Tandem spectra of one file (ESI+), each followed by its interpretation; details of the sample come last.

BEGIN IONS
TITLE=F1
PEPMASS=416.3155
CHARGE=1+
135.1167 34 C10H15+
147.1167 34 C11H15+
149.1324 38 C11H17+
161.1321 34 C12H17+
189.1626 29
213.1636 39 C16H21+
215.1793 36 C16H23+
323.2728 100 C24H35+
341.2832 87 C24H37O+
416.3151 43 precursor
END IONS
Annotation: Ion formula C26H42NO3+; adduct and structure open. RT 5.7 min.

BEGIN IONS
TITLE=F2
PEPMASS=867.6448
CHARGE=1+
184.0737 17
252.1596 3
323.2731 13 C24H35+
341.2842 19 C24H37O+
342.2872 4
416.3153 100 C26H42NO3+
417.3190 31
418.3248 6
434.3254 6 C26H44NO4+
443.3127 4
END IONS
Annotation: Ion formula C52H87N2O8+; adduct and structure open. RT 5.7 min.

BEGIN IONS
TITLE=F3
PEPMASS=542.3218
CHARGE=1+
104.1088 34
146.9826 21 C2H5NaO4P+
184.0740 100
258.1071 5
337.2764 15 C24H35N+•
338.2782 5
483.2484 99 C23H41NaO7P+
484.2514 22
485.2591 5
542.3149 5
END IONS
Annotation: Ion formula C26H50NNaO7P+; adduct and structure open. RT 5.7 min.

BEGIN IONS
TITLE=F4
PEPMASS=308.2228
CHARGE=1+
138.1267 5
164.1072 74 C10H14NO+
165.1126 7
178.1219 7 C11H16NO+
190.9620 3
192.1382 100 C12H18NO+
193.1408 11
228.9748 4
262.2177 11
290.2128 10
END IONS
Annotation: Ion C18H30NO3+, likely [M+H]+ of C18H29NO3; structure open. RT 5.8 min.
Candidates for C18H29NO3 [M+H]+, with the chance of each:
  CCCCCc1ccc(C(=O)CCCCCCCC(=O)O)[nH]1 (in silico) (0.15)
  something else (0.85)

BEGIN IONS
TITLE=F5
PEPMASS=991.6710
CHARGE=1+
104.1077 10 C5H14NO+
184.0732 24
478.3280 6 C24H49NO6P+
496.3389 100 C24H51NO7P+
497.3424 25
498.3446 5
991.6703 7 precursor
END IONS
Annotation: Ion formula C48H101N2O14P2+; adduct and structure open. Class: Glycerophospholipids. RT 5.8 min.

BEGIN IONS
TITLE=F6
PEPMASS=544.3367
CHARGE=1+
104.1080 30
146.9820 23 C2H5NaO4P+
184.0750 8
339.2882 21 C21H39O3+
340.2929 6
441.2364 2
485.2633 100 C23H43NaO7P+
486.2663 28
487.2668 4
544.3348 10 precursor
END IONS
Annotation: Ion C26H52NNaO7P+, likely [M+Na]+ of C26H52NO7P; structure open. RT 6.0 min.

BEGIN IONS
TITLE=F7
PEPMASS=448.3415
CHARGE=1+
135.1164 24 C10H15+
161.1325 32 C12H17+
213.1631 36 C16H21+
215.1794 30 C16H23+
227.1787 26 C17H23+
241.1938 26
323.2729 100 C24H35+
324.2762 24
341.2836 86 C24H37O+
430.3319 27 C27H44NO3+
END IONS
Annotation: Ion formula C27H46NO4+; adduct and structure open. RT 6.2 min.

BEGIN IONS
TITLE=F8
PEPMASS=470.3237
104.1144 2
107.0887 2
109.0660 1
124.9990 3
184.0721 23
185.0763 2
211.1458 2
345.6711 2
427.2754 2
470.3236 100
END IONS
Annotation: Unknown. RT 6.2 min.

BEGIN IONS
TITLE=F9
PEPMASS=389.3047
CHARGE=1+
133.1014 36 C10H13+
135.1168 47 C10H15+
147.1168 44 C11H15+
149.1324 32 C11H17+
161.1326 44 C12H17+
175.1484 40 C13H19+
189.1639 31 C14H21+
201.1633 49 C15H21+
215.1792 53 C16H23+
371.2936 100 C25H39O2+
END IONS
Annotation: Ion formula C25H41O3+; adduct and structure open. RT 6.3 min.
Candidates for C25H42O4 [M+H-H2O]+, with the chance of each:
  Methyl Deoxycholate, COC(=O)CCC(C)C1CCC2C3CCC4CC(O)CCC4(C)C3CC(O)C12C (0.23)
  COC1CCC2(C)C(CCC3C2CC(O)C2(C)C(C(C)CCC(=O)O)CCC32)C1 (0.03)
  something else (0.74)

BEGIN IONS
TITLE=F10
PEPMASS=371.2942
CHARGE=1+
109.1013 51 C8H13+
133.1011 80 C10H13+
135.1170 64 C10H15+
147.1169 86 C11H15+
149.1324 49 C11H17+
161.1329 84 C12H17+
175.1476 55 C13H19+
201.1626 87
215.1790 100 C16H23+
371.2935 84 precursor
END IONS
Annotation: Ion formula C25H39O2+; adduct and structure open. Possibly an in-source product of F9. RT 6.3 min.

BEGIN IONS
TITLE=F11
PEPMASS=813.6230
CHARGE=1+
175.1467 5
184.0729 29
195.1384 4 C12H19O2+
201.1617 5
235.1694 4 C15H23O2+
289.2160 4 C19H29O2+
339.2706 6
371.2936 100 C25H39O2+
372.2969 28
373.3028 4
END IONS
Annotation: Ion formula C50H85O8+; adduct and structure open. RT 6.4 min.
Candidates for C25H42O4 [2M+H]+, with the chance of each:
  COC(=O)CCC(C)C1CCC2C3CC(O)C4CC(O)CCC4(C)C3CCC12C (0.21)
  COC(=O)CCC(C)C1CCC2C3C(O)CC4CC(O)CCC4(C)C3CCC12C (0.14)
  Methyl Deoxycholate, COC(=O)CCC(C)C1CCC2C3CCC4CC(O)CCC4(C)C3CC(O)C12C (0.04)
  COC(=O)CCC(C)C1CCC2C3CCC4CC(O)CCC4(C)C3C(O)CC12C (0.04)
  COC(=O)CCC(C)C1CCC2C3CCC4(O)CC(O)CCC4(C)C3CCC12C (0.03)
  something else (0.54)

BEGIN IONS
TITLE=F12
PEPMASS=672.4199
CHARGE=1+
146.9819 20 C2H5NaO4P+
184.0734 100
185.0754 10
186.0780 7
467.3679 5
489.3544 55 C28H50NaO5+
490.3575 13
613.3469 14 C30H55NaO9P+
614.3469 9
672.4178 7 precursor
END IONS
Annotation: Ion formula C33H64NNaO9P+; adduct and structure open. RT 6.7 min.

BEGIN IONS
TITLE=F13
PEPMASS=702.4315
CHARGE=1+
146.9821 9 C2H5NaO4P+
184.0731 100
185.0803 7 C9H13O4+
363.2495 7 C20H36NaO4+
519.3655 71 C29H52NaO6+
520.3696 26
521.3728 7
643.3547 39
644.3608 12
702.4337 11 precursor
END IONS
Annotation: Ion formula C34H66NNaO10P+; adduct and structure open. RT 6.9 min.

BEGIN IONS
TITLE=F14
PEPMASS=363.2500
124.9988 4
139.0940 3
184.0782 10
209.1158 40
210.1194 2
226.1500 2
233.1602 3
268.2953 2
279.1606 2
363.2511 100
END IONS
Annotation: Not annotated. RT 7.0 min.

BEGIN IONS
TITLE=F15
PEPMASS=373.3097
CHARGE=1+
107.0865 43 C8H11+
121.1007 62 C9H13+
135.1164 97 C10H15+
147.1171 45 C11H15+
149.1329 100 C11H17+
163.1461 49
177.1275 71 C12H17O+
187.1491 44
203.1796 41 C15H23+
373.3102 55 precursor
END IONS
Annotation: Ion formula C25H41O2+; adduct and structure open. RT 7.4 min.

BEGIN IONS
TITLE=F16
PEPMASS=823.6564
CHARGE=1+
184.0728 5
423.3227 100 C27H44NaO2+
424.3260 29
425.3281 3
441.3336 30 C27H46NaO3+
442.3371 10
464.3510 3
END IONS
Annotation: Ion formula C54H88NaO4+; adduct and structure open. RT 7.9 min.

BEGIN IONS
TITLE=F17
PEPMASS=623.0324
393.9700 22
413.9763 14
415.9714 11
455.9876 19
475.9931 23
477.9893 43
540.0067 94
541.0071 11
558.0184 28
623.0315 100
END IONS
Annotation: No annotation. RT 8.0 min.

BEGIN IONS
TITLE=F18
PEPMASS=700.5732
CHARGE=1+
184.0738 17
252.2712 11
264.2693 100 C18H34N+
265.2705 25
282.2779 17
283.2821 7
355.0689 5
502.4994 5 C34H64NO+
504.5074 5
520.5049 8
END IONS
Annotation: Level 3: HexCer 18:1;O2/16:0 | C40H77NO8 | [M+H]+. Double-bond positions are not determined. RT 8.5 min.

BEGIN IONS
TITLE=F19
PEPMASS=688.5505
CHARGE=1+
158.0819 12 C7H12NO3+
175.1484 18 C13H19+
201.1622 28
215.1788 20 C16H23+
252.1583 10
321.2538 18
339.2672 40 C24H35O+
340.2715 9
414.2994 100 C26H40NO3+
415.3010 32
END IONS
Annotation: Ion C42H74NO6+, likely [M+H]+ of C42H73NO6; structure open. RT 8.9 min.
Candidates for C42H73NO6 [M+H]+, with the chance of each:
  CCCCCCCCCCCCCCCC(=O)OC1CCC2(C)C(C1)CC(O)C1C2CCC2(C)C(C(C)CCC(=O)NCC(=O)O)CCC12 (in silico) (0.14)
  CCCCCCCCCCCCCCCC(=O)OC1CC2CC(O)CCC2(C)C2CCC3(C)C(C(C)CCC(=O)NCC(=O)O)CCC3C12 (in silico) (0.07)
  CCCCCCCCCCCCCCCC(=O)OC1CCC2(C)C(CCC3C2CC(O)C2(C)C(C(C)CCC(=O)NCC(=O)O)CCC32)C1 (0.06)
  something else (0.73)

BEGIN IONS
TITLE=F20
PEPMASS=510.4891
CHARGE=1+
149.1315 4
236.2388 26
237.2437 10
252.2686 15 C17H34N+
253.2711 8
256.2601 8
264.2680 100 C18H34N+
265.2704 10
282.2807 13
283.2661 4
END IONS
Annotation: Head-group and chain ions give ceramide: Cer 18:1;O2/14:0, C32H63NO3, [M+H]+. Double-bond positions are not determined. RT 8.9 min.

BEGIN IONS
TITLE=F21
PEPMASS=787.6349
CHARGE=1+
184.0730 5
405.3124 100 C27H42NaO+
406.3155 29
407.3197 5
423.3235 24 C27H44NaO2+
424.3272 8
446.3409 3
END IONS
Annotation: Ion formula C54H84NaO2+; adduct and structure open. RT 9.0 min.

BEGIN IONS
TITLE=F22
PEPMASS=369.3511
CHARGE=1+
95.0878 24
109.1006 33 C8H13+
133.1014 24 C10H13+
135.1168 48 C10H15+
147.1172 100 C11H15+
149.1337 23
161.1328 60 C12H17+
175.1492 32
215.1795 25 C16H23+
369.3508 34 precursor
END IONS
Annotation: Ion formula C27H45+; adduct and structure open. RT 9.1 min.

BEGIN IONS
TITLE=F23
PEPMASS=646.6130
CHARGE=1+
184.0715 9
252.2678 12 C17H34N+
264.2677 100 C18H34N+
265.2722 18
282.2789 15 C18H36NO+
364.2560 5
532.2518 7
585.4540 5
586.4704 6
643.5186 5
END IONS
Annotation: Lipid: Cer 18:1;O2/24:2 (C42H79NO3, [M+H]+). RT 9.4 min.

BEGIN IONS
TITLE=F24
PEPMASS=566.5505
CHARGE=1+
236.2367 8 C16H30N+
252.2683 11 C17H34N+
264.2686 100 C18H34N+
265.2725 19
266.2753 2
282.2790 19 C18H36NO+
283.2810 4
284.2927 2
310.3099 6 C20H40NO+
311.3185 3
END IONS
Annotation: Head-group and chain ions give ceramide: Cer 18:1;O2/18:0, C36H71NO3, [M+H]+. RT 9.8 min.

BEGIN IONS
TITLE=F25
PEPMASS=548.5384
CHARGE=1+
119.0865 3
236.2396 7
251.1288 3
252.2691 11 C17H34N+
264.2678 100 C18H34N+
265.2741 29
266.2442 5
282.2776 23
283.2844 3
494.0247 3
END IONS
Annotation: Cer 18:1;O2/18:0, C36H71NO3, [M+H-H2O]+; ceramide by its class-specific fragments. Double-bond positions are not determined. RT 9.8 min.

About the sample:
Listed for the study as a whole: Alouatta sara, Amazona leucocephala, apteryx mantelli, Arapaima gigas
Instrument: maXis
Sample: method: positive ESI, C18, maXis qTOF; order: primates; material: gall bladder; extract: methanol (100%)
Data set: BileAcid - AnimalExtracts 88 positive
Keywords: bile acid, animal extract
Accession: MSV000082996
